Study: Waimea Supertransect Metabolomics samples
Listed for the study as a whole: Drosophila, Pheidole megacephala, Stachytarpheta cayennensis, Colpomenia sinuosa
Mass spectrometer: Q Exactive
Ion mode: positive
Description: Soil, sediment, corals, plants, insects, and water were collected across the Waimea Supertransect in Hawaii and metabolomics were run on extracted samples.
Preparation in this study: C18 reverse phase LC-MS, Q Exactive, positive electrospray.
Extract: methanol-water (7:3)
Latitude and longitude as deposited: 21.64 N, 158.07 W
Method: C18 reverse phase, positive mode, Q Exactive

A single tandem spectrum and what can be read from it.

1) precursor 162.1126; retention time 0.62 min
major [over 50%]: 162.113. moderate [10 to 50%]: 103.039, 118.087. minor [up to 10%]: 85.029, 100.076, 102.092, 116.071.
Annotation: Composition C7H16NO3+; not identified further. (p = 1.00).
Peak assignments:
  m/z 162.113 C7H16NO3+ precursor
  m/z 118.087 C5H12NO2+ (C2H4O lost)
  m/z 116.071 C5H10NO2+ (C2H6O lost)
  m/z 103.039 C4H7O3+ (C3H9N lost)
  m/z 102.092 C5H12NO+ (C2H4O2 lost)
  m/z 100.076 C5H10NO+ (C2H6O2 lost)
  m/z 85.029 C4H5O2+ (C3H11NO lost)
